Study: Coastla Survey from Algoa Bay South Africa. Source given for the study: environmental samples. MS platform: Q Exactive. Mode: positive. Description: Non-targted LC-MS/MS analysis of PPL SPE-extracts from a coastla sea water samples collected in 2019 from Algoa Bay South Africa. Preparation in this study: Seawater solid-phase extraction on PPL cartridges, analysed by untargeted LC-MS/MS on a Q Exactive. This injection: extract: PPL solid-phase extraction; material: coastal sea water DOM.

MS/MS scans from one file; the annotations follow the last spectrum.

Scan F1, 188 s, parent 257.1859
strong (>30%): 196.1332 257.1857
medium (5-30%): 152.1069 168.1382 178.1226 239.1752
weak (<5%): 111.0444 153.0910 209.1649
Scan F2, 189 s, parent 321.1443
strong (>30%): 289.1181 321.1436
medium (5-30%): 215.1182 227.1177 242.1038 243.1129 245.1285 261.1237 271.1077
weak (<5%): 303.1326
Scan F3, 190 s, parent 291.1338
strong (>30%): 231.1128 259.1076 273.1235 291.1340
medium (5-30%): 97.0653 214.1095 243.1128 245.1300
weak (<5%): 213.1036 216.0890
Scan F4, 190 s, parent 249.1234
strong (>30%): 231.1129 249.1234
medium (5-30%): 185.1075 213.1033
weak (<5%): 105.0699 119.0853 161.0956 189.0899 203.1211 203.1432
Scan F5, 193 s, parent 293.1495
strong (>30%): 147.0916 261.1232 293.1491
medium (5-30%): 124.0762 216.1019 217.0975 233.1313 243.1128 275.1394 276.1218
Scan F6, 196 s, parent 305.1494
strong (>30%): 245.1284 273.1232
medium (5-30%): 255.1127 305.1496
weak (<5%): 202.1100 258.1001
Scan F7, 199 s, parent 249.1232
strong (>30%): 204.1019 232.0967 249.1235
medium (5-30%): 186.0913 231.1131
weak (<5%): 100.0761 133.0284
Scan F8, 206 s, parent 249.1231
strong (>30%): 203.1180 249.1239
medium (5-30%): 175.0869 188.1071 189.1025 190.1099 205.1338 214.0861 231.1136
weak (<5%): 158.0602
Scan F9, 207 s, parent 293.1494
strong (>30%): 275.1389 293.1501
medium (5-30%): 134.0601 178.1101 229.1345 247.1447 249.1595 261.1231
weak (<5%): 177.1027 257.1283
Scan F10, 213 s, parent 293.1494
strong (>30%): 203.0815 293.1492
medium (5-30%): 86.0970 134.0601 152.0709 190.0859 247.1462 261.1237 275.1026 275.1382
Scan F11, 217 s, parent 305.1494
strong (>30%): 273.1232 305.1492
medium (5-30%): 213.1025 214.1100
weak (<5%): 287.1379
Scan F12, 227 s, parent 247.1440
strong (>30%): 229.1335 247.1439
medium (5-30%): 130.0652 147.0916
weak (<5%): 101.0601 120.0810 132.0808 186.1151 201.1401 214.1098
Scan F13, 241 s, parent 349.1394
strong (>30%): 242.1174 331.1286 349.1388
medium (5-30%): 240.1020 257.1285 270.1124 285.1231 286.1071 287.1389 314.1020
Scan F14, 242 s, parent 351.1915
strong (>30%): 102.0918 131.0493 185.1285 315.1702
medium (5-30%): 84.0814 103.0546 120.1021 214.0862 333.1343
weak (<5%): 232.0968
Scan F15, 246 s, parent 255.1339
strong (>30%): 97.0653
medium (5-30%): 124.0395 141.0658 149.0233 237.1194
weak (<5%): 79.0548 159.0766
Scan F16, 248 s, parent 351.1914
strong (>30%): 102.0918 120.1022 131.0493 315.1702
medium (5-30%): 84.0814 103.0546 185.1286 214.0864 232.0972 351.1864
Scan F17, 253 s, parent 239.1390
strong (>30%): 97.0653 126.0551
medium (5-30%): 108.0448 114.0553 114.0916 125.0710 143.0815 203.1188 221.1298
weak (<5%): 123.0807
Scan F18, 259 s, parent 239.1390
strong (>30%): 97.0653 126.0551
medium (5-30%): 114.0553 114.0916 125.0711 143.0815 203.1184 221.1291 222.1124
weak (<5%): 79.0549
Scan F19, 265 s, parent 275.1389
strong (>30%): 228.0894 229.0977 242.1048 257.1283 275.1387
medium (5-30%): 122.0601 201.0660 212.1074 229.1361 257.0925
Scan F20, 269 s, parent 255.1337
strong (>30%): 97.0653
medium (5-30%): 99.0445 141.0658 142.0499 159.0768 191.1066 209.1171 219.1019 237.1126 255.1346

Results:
F1 (257.1859): Ion C13H25N2O3+, likely [M+H]+ of C13H24N2O3; structure open.
Peak assignments: 152.1069 C9H14NO+ | 153.0910 C9H13O2+ | 168.1382 C10H18NO+ loss of C3H7NO2 | 178.1226 C11H16NO+ loss of C2H9NO2 | 196.1332 C11H18NO2+ loss of C2H7NO | 239.1752 C13H23N2O2+ loss of H2O | 257.1857 C13H25N2O3+ (precursor)
F2 (321.1443): Ion C16H21N2O5+, likely [M+H]+ of C16H20N2O5; structure open.
Peak assignments: 215.1182 C13H15N2O+ | 227.1177 C14H15N2O+ loss of C2H6O4 | 242.1038 C11H16NO5+ loss of C5H5N | 243.1129 C14H15N2O2+ loss of C2H6O3 | 245.1285 C14H17N2O2+ loss of C2H4O3 | 261.1237 C14H17N2O3+ loss of C2H4O2 | 271.1077 C15H15N2O3+ loss of CH6O2 | 289.1181 C15H17N2O4+ loss of CH4O | 321.1436 C16H21N2O5+ (precursor)
F3 (291.1338): Composition C15H19N2O4+; not identified further. (p = 1.00).
Peak assignments: 97.0653 C6H9O+ | 213.1036 C13H13N2O+ loss of C2H6O3 | 231.1128 C13H15N2O2+ loss of C2H4O2 | 243.1128 C14H15N2O2+ loss of CH4O2 | 245.1300 C14H17N2O2+ loss of CH2O2 | 259.1076 C14H15N2O3+ loss of CH4O | 273.1235 C15H17N2O3+ loss of H2O | 291.1340 C15H19N2O4+ (precursor)
F4 (249.1234): Composition C13H17N2O3+; not identified further.
Possible structures for C13H16N2O3 [M+H]+ (probability): CC1=C(N2CC2)C(=O)C(CCO)=C(N2CC2)C1=O (0.07) | Cc1c(CO)c2c(n1C)C(=O)C=C(N(C)C)C2=O (0.07) | other (0.86)
Peak assignments: 185.1075 C12H13N2+ loss of CH2O2 + H2O | 213.1033 C13H13N2O+ loss of 2 H2O | 231.1129 C13H15N2O2+ loss of H2O | 249.1234 C13H17N2O3+ (precursor)
F5 (293.1495): Composition C15H21N2O4+; not identified further. (p = 0.98).
Peak assignments: 124.0762 C7H10NO+ | 147.0916 C9H11N2+ | 216.1019 C13H14NO2+ loss of C2H7NO2 | 217.0975 C12H13N2O2+ loss of C3H8O2 | 243.1128 C14H15N2O2+ loss of CH6O2 | 261.1232 C14H17N2O3+ loss of CH4O | 275.1394 C15H19N2O3+ loss of H2O | 293.1491 C15H21N2O4+ (precursor)
F6 (305.1494): Ion C16H21N2O4+, likely [M+H]+ of C16H20N2O4; structure open. (p = 0.95).
Possible structures for C16H20N2O4 [M+H]+ (probability): Tomaymycin, CC=C1CC2C(OC)Nc3cc(O)c(OC)cc3C(=O)N2C1 (0.39) | other (0.61)
Peak assignments: 245.1284 C14H17N2O2+ loss of C2H4O2 | 255.1127 C15H15N2O2+ loss of CH6O2 | 273.1232 C15H17N2O3+ loss of CH4O | 305.1496 C16H21N2O4+ (precursor)
F7 (249.1232): Composition C13H17N2O3+; not identified further.
Peak assignments: 186.0913 C12H12NO+ loss of CH5NO2 | 204.1019 C12H14NO2+ loss of CH3NO | 231.1131 C13H15N2O2+ loss of H2O | 232.0967 C13H14NO3+ loss of NH3 | 249.1235 C13H17N2O3+ (precursor)
F8 (249.1231): Composition C13H17N2O3+; not identified further.
Peak assignments: 158.0602 C10H8NO+ loss of C3H9NO2 | 175.0869 C10H11N2O+ loss of C3H6O2 | 188.1071 C12H14NO+ loss of CH3NO2 | 189.1025 C11H13N2O+ loss of C2H4O2 | 190.1099 C11H14N2O+• | 203.1180 C12H15N2O+ loss of CH2O2 | 205.1338 C12H17N2O+ loss of CO2 | 214.0861 C13H12NO2+ loss of H2O + NH3 | 231.1136 C13H15N2O2+ loss of H2O | 249.1239 C13H17N2O3+ (precursor)
F9 (293.1494): Ion C15H21N2O4+, likely [M+H]+ of C15H20N2O4; structure open.
Peak assignments: 134.0601 C8H8NO+ | 177.1027 C10H13N2O+ | 178.1101 C10H14N2O+• | 229.1345 C14H17N2O+ loss of CH2O2 + H2O | 247.1447 C14H19N2O2+ loss of CH2O2 | 249.1595 C14H21N2O2+ loss of CO2 | 257.1283 C15H17N2O2+ loss of 2 H2O | 261.1231 C14H17N2O3+ loss of CH4O | 275.1389 C15H19N2O3+ loss of H2O | 293.1501 C15H21N2O4+ (precursor)
F10 (293.1494): Composition C15H21N2O4+; not identified further. (p = 0.98).
Peak assignments: 86.0970 C5H12N+ | 134.0601 C8H8NO+ | 152.0709 C8H10NO2+ | 190.0859 C11H12NO2+ | 203.0815 C11H11N2O2+ loss of C4H10O2 | 261.1237 C14H17N2O3+ loss of CH4O | 293.1492 C15H21N2O4+ (precursor)
F11 (305.1494): Composition C16H21N2O4+; not identified further.
Peak assignments: 213.1025 C13H13N2O+ loss of C3H8O3 | 214.1100 C13H14N2O+• | 273.1232 C15H17N2O3+ loss of CH4O | 305.1492 C16H21N2O4+ (precursor)
F12 (247.1440): Composition C14H19N2O2+; not identified further.
Peak assignments: 101.0601 C5H9O2+ | 130.0652 C9H8N+ | 147.0916 C9H11N2+ | 229.1335 C14H17N2O+ loss of H2O | 247.1439 C14H19N2O2+ (precursor)
F13 (349.1394): Composition C17H21N2O6+; not identified further. (p = 0.99).
Peak assignments: 240.1020 C15H14NO2+ | 242.1174 C15H16NO2+ | 257.1285 C15H17N2O2+ loss of C2H4O4 | 270.1124 C16H16NO3+ loss of CH5NO3 | 285.1231 C16H17N2O3+ loss of CH2O2 + H2O | 286.1071 C16H16NO4+ loss of CH5NO2 | 287.1389 C16H19N2O3+ loss of CH2O3 | 314.1020 C17H16NO5+ loss of H2O + NH3 | 331.1286 C17H19N2O5+ loss of H2O | 349.1388 C17H21N2O6+ (precursor)
F14 (351.1915): Ion C18H27N2O5+, likely [M+H]+ of C18H26N2O5; structure open. Likely class: Carboxylic acids and derivatives.
Peak assignments: 84.0814 C5H10N+ | 102.0918 C5H12NO+ | 103.0546 C8H7+ | 120.1021 C5H14NO2+ | 131.0493 C9H7O+ | 185.1285 C9H17N2O2+ | 232.0968 C13H14NO3+ | 315.1702 C18H23N2O3+ loss of 2 H2O
F15 (255.1339): Composition C12H19N2O4+; not identified further.
Peak assignments: 79.0548 C6H7+ | 97.0653 C6H9O+ | 124.0395 C6H6NO2+ | 141.0658 C6H9N2O2+
F16 (351.1914): Ion C18H27N2O5+, likely [M+H]+ of C18H26N2O5; structure open. Likely class: Carboxylic acids and derivatives. (p = 0.92).
Peak assignments: 84.0814 C5H10N+ | 102.0918 C5H12NO+ | 103.0546 C8H7+ | 120.1022 C5H14NO2+ | 131.0493 C9H7O+ | 185.1286 C9H17N2O2+ | 232.0972 C13H14NO3+ | 315.1702 C18H23N2O3+ loss of 2 H2O
F17 (239.1390): Composition C12H19N2O3+; not identified further.
Peak assignments: 97.0653 C6H9O+ | 108.0448 C6H6NO+ | 114.0553 C5H8NO2+ | 114.0916 C6H12NO+ | 123.0807 C8H11O+ | 125.0710 C6H9N2O+ | 126.0551 C6H8NO2+ | 143.0815 C6H11N2O2+ loss of C6H8O | 203.1188 C12H15N2O+ loss of 2 H2O | 221.1298 C12H17N2O2+ loss of H2O
F18 (239.1390): Composition C12H19N2O3+; not identified further.
Peak assignments: 79.0549 C6H7+ | 97.0653 C6H9O+ | 114.0553 C5H8NO2+ | 114.0916 C6H12NO+ | 125.0711 C6H9N2O+ | 126.0551 C6H8NO2+ | 143.0815 C6H11N2O2+ loss of C6H8O | 203.1184 C12H15N2O+ loss of 2 H2O | 221.1291 C12H17N2O2+ loss of H2O | 222.1124 C12H16NO3+ loss of NH3
F19 (275.1389): Composition C15H19N2O3+; not identified further. (p = 0.99).
Peak assignments: 122.0601 C7H8NO+ | 201.0660 C11H9N2O2+ loss of C4H10O | 212.1074 C14H14NO+ loss of CH5NO2 | 228.0894 C13H12N2O2+• | 229.0977 C13H13N2O2+ loss of C2H6O | 242.1048 C14H14N2O2+• | 257.1283 C15H17N2O2+ loss of H2O | 275.1387 C15H19N2O3+ (precursor)
F20 (255.1337): Composition C12H19N2O4+; not identified further. (p = 0.97).
Peak assignments: 97.0653 C6H9O+ | 99.0445 C5H7O2+ | 141.0658 C6H9N2O2+ | 142.0499 C6H8NO3+ | 159.0768 C6H11N2O3+ loss of C6H8O | 255.1346 C12H19N2O4+ (precursor)
